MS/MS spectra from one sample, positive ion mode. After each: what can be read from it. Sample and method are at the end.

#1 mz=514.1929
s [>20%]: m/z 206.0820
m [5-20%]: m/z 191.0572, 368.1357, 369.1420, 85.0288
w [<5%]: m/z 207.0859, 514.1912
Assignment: Ion C23H32NO12+, likely [M+H]+ of C23H31NO12; structure open. Estimated probability 0.94. RT = 2.5 min.
Peak assignments: m/z 514.1912 precursor; m/z 368.1357 C17H22NO8+ loss of C6H10O4; m/z 206.0820 C11H12NO3+; m/z 85.0288 C4H5O2+
Possible structures for C23H31NO12 [M+H]+ (probability): 14% COc1cc(=O)n(C)c2c(OC3OC(COC4OC(C)C(O)C(O)C4O)C(O)C(O)C3O)cccc12 (in silico); 86% something else

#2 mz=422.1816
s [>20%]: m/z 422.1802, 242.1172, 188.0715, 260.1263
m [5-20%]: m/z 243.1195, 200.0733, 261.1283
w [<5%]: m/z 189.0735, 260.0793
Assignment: Ion C21H28NO8+, likely [M+H]+ of C21H27NO8; structure open. Likely class: Quinolines and derivatives. Estimated probability 0.96. RT = 2.5 min.
Peak assignments: m/z 422.1802 precursor; m/z 260.0793 C10H14NO7+ loss of C11H14O; m/z 242.1172 C15H16NO2+ loss of C6H12O6; m/z 188.0715 C11H10NO2+

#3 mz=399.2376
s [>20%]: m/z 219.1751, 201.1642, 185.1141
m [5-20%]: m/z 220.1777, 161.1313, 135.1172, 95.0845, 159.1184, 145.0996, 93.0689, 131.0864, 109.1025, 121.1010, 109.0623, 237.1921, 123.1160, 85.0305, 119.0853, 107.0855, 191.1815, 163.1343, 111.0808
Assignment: Ion C21H35O7+, likely [M+H]+ of C21H34O7; structure open. Estimated probability 0.80. RT = 2.5 min.
Peak assignments: m/z 219.1751 C15H23O+ loss of C6H12O6; m/z 201.1642 C15H21+ loss of C6H14O7; m/z 191.1815 C14H23+; m/z 163.1343 C8H19O3+; m/z 159.1184 C12H15+; m/z 135.1172 C10H15+; m/z 131.0864 C10H11+; m/z 123.1160 C9H15+; m/z 121.1010 C9H13+; m/z 119.0853 C9H11+; m/z 111.0808 C7H11O+; m/z 109.1025 C8H13+; m/z 107.0855 C8H11+; m/z 95.0845 C7H11+; m/z 93.0689 C7H9+

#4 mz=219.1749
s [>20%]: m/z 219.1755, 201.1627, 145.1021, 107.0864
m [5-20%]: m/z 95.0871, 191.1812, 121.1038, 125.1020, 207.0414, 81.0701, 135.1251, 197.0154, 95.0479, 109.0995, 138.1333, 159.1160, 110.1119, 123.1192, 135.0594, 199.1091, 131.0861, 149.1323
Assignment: The ion is C15H23O+. Estimated probability 1.00. RT = 2.5 min.
Peak assignments: m/z 219.1755 precursor; m/z 201.1627 C15H21+ loss of H2O; m/z 191.1812 C14H23+ loss of CO; m/z 159.1160 C12H15+ loss of C3H8O; m/z 149.1323 C11H17+ loss of C4H6O; m/z 145.1021 C11H13+ loss of C4H10O; m/z 131.0861 C10H11+ loss of C5H12O; m/z 107.0864 C8H11+ loss of C7H12O; m/z 95.0871 C7H11+ loss of C8H12O; m/z 95.0479 C6H7O+ loss of C9H16; m/z 81.0701 C6H9+ loss of C9H14O

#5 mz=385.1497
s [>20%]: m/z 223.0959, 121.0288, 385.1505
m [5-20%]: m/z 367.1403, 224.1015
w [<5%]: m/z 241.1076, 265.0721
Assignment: The ion is C18H25O9+. Estimated probability 0.99. RT = 2.6 min.
Peak assignments: m/z 385.1505 precursor; m/z 367.1403 C18H23O8+ loss of H2O; m/z 265.0721 C13H13O6+ loss of C5H12O3; m/z 241.1076 C12H17O5+ loss of C6H8O4; m/z 223.0959 C12H15O4+ loss of C6H10O5; m/z 121.0288 C7H5O2+

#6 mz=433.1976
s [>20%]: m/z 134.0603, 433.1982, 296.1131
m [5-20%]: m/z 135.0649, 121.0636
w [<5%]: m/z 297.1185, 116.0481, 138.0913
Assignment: Ion C22H29N2O7+, likely [M+H]+ of C22H28N2O7; structure open. Estimated probability 0.95. RT = 2.6 min.
Peak assignments: m/z 433.1982 precursor; m/z 296.1131 C14H18NO6+ loss of C8H11NO; m/z 138.0913 C8H12NO+; m/z 134.0603 C8H8NO+; m/z 121.0636 C8H9O+
Possible structures for C22H28N2O7 [M+H]+ (probability): 19% CNc1ccccc1C(=O)OCC1OC(Oc2ccc(CCN)cc2)C(O)C(O)C1O (in silico); 81% something else

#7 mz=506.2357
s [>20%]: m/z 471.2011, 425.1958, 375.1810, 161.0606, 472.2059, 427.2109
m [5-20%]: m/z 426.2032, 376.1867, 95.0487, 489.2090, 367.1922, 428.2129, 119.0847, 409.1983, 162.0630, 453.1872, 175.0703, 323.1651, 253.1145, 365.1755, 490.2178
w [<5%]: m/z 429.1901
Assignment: Ion C26H36NO9+, likely [M+NH4]+ of C26H32O9; structure open. Estimated probability 0.95. RT = 2.6 min.
Peak assignments: m/z 489.2090 C26H33O9+ loss of NH3; m/z 471.2011 C26H31O8+ loss of H2O + NH3; m/z 429.1901 C24H29O7+ loss of C2H7NO2; m/z 427.2109 C25H31O6+ loss of CH5NO3; m/z 425.1958 C25H29O6+ loss of CH7NO3; m/z 409.1983 C25H29O5+ loss of CH7NO4; m/z 375.1810 C21H27O6+ loss of C5H9NO3; m/z 367.1922 C23H27O4+ loss of C3H9NO5; m/z 365.1755 C23H25O4+ loss of C3H11NO5; m/z 323.1651 C21H23O3+ loss of C5H13NO6; m/z 161.0606 C10H9O2+; m/z 119.0847 C9H11+; m/z 95.0487 C6H7O+
Possible structures for C26H32O9 [M+NH4]+ (probability): 7% Limonoate A-ring-lactone, CC1(C)OC2CC(=O)OCC23C1CC(=O)C1(C)C3CCC(C)(C(O)c2ccoc2)C12OC2C(=O)O; 4% CC1(C)OC(=O)CC(O)C2(C)C1CC(=O)C1(C)C2C(O)CC2(C)C(c3ccoc3)OC(=O)C3OC321; 89% something else

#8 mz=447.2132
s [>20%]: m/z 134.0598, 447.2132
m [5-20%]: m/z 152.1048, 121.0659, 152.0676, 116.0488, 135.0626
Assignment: Ion C23H31N2O7+, likely [M+H]+ of C23H30N2O7; structure open. Estimated probability 0.94. RT = 2.7 min.
Peak assignments: m/z 447.2132 precursor; m/z 134.0598 C8H8NO+; m/z 121.0659 C8H9O+; m/z 116.0488 C8H6N+
Possible structures for C23H30N2O7 [M+H]+ (probability): 18% CNCCc1ccc(OC2OC(COC(=O)c3ccccc3NC)C(O)C(O)C2O)cc1 (in silico); 82% something else

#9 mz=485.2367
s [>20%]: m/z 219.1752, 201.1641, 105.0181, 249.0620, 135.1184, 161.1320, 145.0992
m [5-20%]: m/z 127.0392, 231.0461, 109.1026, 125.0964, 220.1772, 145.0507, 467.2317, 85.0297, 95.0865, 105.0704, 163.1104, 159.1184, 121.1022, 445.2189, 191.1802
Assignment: The ion is C24H37O10+. Likely class: Prenol lipids. Estimated probability 0.99. RT = 2.8 min.
Peak assignments: m/z 467.2317 C24H35O9+ loss of H2O; m/z 249.0620 C9H13O8+; m/z 219.1752 C15H23O+; m/z 201.1641 C15H21+; m/z 191.1802 C14H23+; m/z 161.1320 C12H17+; m/z 159.1184 C12H15+; m/z 145.0507 C6H9O4+; m/z 135.1184 C10H15+; m/z 127.0392 C6H7O3+; m/z 125.0964 C8H13O+; m/z 121.1022 C9H13+; m/z 109.1026 C8H13+; m/z 105.0704 C8H9+; m/z 105.0181 C3H5O4+; m/z 95.0865 C7H11+; m/z 85.0297 C4H5O2+

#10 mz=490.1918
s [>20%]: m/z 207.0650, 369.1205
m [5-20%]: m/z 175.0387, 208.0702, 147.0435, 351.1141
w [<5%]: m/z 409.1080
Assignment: Ion C21H32NO12+, likely [M+NH4]+ of C21H28O12; structure open. Estimated probability 0.99. RT = 2.8 min.
Peak assignments: m/z 369.1205 C17H21O9+ loss of C4H11NO3; m/z 207.0650 C11H11O4+; m/z 175.0387 C10H7O3+; m/z 147.0435 C9H7O2+
Possible structures for C21H28O12 [M+NH4]+ (probability): 43% COc1cc(C=CC(=O)OCC2OC(OC(C)(C)C(=O)O)C(O)C(O)C2O)cc(OC)c1O; 57% something else

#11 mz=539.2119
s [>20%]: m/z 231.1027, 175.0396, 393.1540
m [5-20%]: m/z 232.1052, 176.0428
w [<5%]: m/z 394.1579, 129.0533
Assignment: Ion C26H35O12+, likely [M+H]+ of C26H34O12; structure open. Likely class: Coumarins and derivatives. Estimated probability 0.96. RT = 2.9 min.
Peak assignments: m/z 393.1540 C20H25O8+ loss of C6H10O4; m/z 231.1027 C14H15O3+; m/z 175.0396 C10H7O3+
Possible structures for C26H34O12 [M+H]+ (probability): 18% CC(C)=CCc1c(OC2OC(COC3OC(C)C(O)C(O)C3O)C(O)C(O)C2O)ccc2ccc(=O)oc12 (in silico); 82% something else

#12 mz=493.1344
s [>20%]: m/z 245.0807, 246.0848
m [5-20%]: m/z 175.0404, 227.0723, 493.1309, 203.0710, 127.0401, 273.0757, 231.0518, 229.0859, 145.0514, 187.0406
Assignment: The ion is C23H25O12+. Likely class: Coumarins and derivatives. Estimated probability 0.99. RT = 2.9 min.
Peak assignments: m/z 493.1309 precursor; m/z 273.0757 C15H13O5+; m/z 245.0807 C14H13O4+; m/z 231.0518 C9H11O7+; m/z 229.0859 C14H13O3+; m/z 227.0723 C14H11O3+; m/z 203.0710 C12H11O3+; m/z 187.0406 C11H7O3+; m/z 175.0404 C10H7O3+; m/z 127.0401 C6H7O3+

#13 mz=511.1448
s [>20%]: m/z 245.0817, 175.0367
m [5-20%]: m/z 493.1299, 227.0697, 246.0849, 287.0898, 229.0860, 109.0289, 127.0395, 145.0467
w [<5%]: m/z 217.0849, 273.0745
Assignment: The ion is C23H27O13+. Estimated probability 0.98. RT = 2.9 min.
Peak assignments: m/z 287.0898 C16H15O5+; m/z 273.0745 C15H13O5+; m/z 245.0817 C14H13O4+; m/z 229.0860 C14H13O3+; m/z 227.0697 C14H11O3+; m/z 217.0849 C13H13O3+; m/z 127.0395 C6H7O3+; m/z 109.0289 C6H5O2+

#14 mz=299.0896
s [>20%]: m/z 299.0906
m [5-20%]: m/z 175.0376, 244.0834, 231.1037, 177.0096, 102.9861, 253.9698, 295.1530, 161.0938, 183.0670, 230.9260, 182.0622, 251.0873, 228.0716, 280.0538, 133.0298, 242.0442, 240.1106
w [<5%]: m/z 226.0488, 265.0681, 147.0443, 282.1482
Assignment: Not annotated. RT = 2.9 min

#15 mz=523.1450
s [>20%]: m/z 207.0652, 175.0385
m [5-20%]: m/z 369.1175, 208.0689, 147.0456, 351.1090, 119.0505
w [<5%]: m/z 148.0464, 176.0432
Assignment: Ion C24H27O13+, likely [M+H]+ of C24H26O13; structure open. Likely class: Organooxygen compounds. Estimated probability 0.97. RT = 3.1 min.
Peak assignments: m/z 369.1175 C17H21O9+ loss of C7H6O4; m/z 351.1090 C17H19O8+ loss of C7H8O5; m/z 207.0652 C11H11O4+; m/z 175.0385 C10H7O3+; m/z 147.0456 C9H7O2+; m/z 119.0505 C8H7O+

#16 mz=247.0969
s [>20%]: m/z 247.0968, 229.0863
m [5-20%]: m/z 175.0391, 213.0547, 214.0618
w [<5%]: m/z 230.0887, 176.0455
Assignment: The ion is C14H15O4+. Likely class: Coumarins and derivatives. Estimated probability 1.00. RT = 3.2 min.
Peak assignments: m/z 247.0968 precursor; m/z 229.0863 C14H13O3+ loss of H2O; m/z 213.0547 C13H9O3+ loss of CH6O; m/z 175.0391 C10H7O3+ loss of C4H8O

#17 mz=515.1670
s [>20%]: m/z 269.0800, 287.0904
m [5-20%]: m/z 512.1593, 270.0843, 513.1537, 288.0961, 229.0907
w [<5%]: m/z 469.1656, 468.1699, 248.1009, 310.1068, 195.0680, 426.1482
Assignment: The ion is C28H28NaO8+. Estimated probability 0.90. RT = 3.2 min.
Peak assignments: m/z 469.1656 C27H26NaO6+ loss of CH2O2; m/z 229.0907 C7H17O8+

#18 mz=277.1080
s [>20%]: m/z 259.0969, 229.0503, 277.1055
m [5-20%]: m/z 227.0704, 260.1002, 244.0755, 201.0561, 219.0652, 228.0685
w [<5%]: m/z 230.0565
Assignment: Ion C15H17O5+, likely [M+H]+ of C15H16O5; structure open. Likely class: Coumarins and derivatives. Estimated probability 0.98. RT = 3.5 min.
Peak assignments: m/z 277.1055 precursor; m/z 259.0969 C15H15O4+ loss of H2O; m/z 229.0503 C13H9O4+ loss of C2H8O; m/z 227.0704 C14H11O3+ loss of CH6O2; m/z 219.0652 C12H11O4+ loss of C3H6O; m/z 201.0561 C12H9O3+ loss of C3H8O2

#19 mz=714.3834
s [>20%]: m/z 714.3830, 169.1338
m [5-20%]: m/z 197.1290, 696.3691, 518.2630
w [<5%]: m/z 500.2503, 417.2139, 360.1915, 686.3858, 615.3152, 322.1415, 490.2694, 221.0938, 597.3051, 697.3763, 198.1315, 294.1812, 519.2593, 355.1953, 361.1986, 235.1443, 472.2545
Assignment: Ion C35H52N7O9+, likely [M+H]+ of C35H51N7O9; structure open. Estimated probability 0.98. RT = 3.6 min.
Peak assignments: m/z 714.3830 precursor; m/z 696.3691 C35H50N7O8+ loss of H2O; m/z 686.3858 C34H52N7O8+ loss of CO; m/z 615.3152 C30H43N6O8+ loss of C5H9NO; m/z 294.1812 C15H24N3O3+; m/z 235.1443 C13H19N2O2+; m/z 221.0938 C11H13N2O3+; m/z 197.1290 C10H17N2O2+; m/z 169.1338 C9H17N2O+
Possible structures for C35H51N7O9 [M+H]+ (probability): 21% CC(C)C1NC(=O)C2CCCN2C(=O)C(C(C)C)NC(=O)C2CCCN2C(=O)C(C(C)O)NC(=O)CNC(=O)C(Cc2ccc(O)cc2)NC1=O (in silico); 79% something else

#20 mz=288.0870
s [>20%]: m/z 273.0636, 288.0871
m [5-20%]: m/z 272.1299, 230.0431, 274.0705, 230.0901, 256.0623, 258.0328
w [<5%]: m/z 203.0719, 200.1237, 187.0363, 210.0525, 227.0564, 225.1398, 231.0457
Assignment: Ion C15H14NO5+, likely [M+H]+ of C15H13NO5; structure open. Estimated probability 0.91. RT = 3.6 min.
Peak assignments: m/z 288.0871 precursor; m/z 274.0705 C14H12NO5+ loss of CH2; m/z 256.0623 C14H10NO4+ loss of CH4O; m/z 203.0719 C12H11O3+ loss of C3H3NO2

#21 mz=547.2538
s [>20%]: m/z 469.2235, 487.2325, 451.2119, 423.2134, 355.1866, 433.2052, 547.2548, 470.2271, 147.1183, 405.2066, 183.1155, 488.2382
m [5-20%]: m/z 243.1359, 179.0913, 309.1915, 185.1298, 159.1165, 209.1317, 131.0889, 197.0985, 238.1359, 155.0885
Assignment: The ion is C29H39O10+. Estimated probability 0.99. RT = 3.7 min.
Peak assignments: m/z 547.2548 precursor; m/z 487.2325 C27H35O8+ loss of C2H4O2; m/z 469.2235 C27H33O7+ loss of C2H6O3; m/z 451.2119 C27H31O6+ loss of C2H8O4; m/z 405.2066 C26H29O4+ loss of C3H10O6; m/z 309.1915 C14H29O7+; m/z 209.1317 C16H17+; m/z 183.1155 C14H15+; m/z 179.0913 C7H15O5+; m/z 159.1165 C12H15+; m/z 147.1183 C11H15+

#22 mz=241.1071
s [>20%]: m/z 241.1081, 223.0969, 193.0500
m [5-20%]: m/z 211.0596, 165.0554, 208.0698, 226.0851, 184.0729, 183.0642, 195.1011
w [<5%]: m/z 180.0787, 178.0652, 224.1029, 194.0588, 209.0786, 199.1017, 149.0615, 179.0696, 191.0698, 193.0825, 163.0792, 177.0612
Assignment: Ion C12H17O5+, likely [M+H]+ of C12H16O5; structure open. Likely class: Organooxygen compounds. Estimated probability 0.95. RT = 3.8 min.
Peak assignments: m/z 241.1081 precursor; m/z 223.0969 C12H15O4+ loss of H2O; m/z 211.0596 C10H11O5+ loss of C2H6; m/z 195.1011 C11H15O3+ loss of CH2O2; m/z 193.0500 C10H9O4+ loss of C2H8O; m/z 191.0698 C11H11O3+ loss of CH6O2; m/z 183.0642 C9H11O4+ loss of C3H6O; m/z 179.0696 C10H11O3+ loss of C2H6O2; m/z 165.0554 C9H9O3+ loss of C3H8O2
Possible structures for C12H16O5 [M+H]+ (probability): 17% 2',3',4',6'-Tetramethoxyacetophenone, COc1cc(OC)c(C(C)=O)c(OC)c1OC; 83% something else

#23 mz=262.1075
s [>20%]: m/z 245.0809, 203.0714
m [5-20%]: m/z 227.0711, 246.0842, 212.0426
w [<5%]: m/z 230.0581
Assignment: The ion is C14H16NO4+. Estimated probability 1.00. RT = 3.9 min.
Peak assignments: m/z 245.0809 C14H13O4+ loss of NH3; m/z 227.0711 C14H11O3+ loss of H2O + NH3; m/z 203.0714 C12H11O3+ loss of C2H5NO

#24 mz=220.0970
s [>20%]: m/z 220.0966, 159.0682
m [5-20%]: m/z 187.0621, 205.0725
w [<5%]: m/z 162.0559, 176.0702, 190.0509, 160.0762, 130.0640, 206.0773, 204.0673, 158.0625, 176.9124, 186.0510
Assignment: The ion is C12H14NO3+. Estimated probability 1.00. RT = 3.9 min.
Peak assignments: m/z 220.0966 precursor; m/z 204.0673 C11H10NO3+ loss of CH4; m/z 190.0509 C10H8NO3+ loss of C2H6; m/z 176.0702 C10H10NO2+ loss of C2H4O; m/z 162.0559 C9H8NO2+ loss of C3H6O; m/z 160.0762 C10H10NO+ loss of C2H4O2; m/z 130.0640 C9H8N+ loss of C3H6O3

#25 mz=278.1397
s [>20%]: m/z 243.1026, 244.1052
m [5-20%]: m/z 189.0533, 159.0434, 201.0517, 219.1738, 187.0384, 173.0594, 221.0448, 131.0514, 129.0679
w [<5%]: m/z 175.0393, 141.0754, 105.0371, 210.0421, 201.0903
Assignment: Ion C15H20NO4+, likely [M+NH4]+ of C15H16O4; structure open. Estimated probability 0.95. RT = 3.9 min.
Peak assignments: m/z 243.1026 C15H15O3+ loss of H2O + NH3; m/z 201.0903 C13H13O2+ loss of C2H7NO2; m/z 189.0533 C11H9O3+ loss of C4H11NO; m/z 175.0393 C10H7O3+ loss of C5H13NO; m/z 173.0594 C11H9O2+ loss of C4H11NO2; m/z 159.0434 C10H7O2+ loss of C5H13NO2

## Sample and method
Source: Citrus sinensis
Mass spectrometer: maXis 4G
Preparation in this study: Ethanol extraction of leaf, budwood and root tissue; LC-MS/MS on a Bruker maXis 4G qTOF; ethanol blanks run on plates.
Run details: extract: ethanol; material: Roots; strain: Valencia scion; disease rating: 3; setting: orchard grove; genotype: rootstock Swingle; health: Sick
Data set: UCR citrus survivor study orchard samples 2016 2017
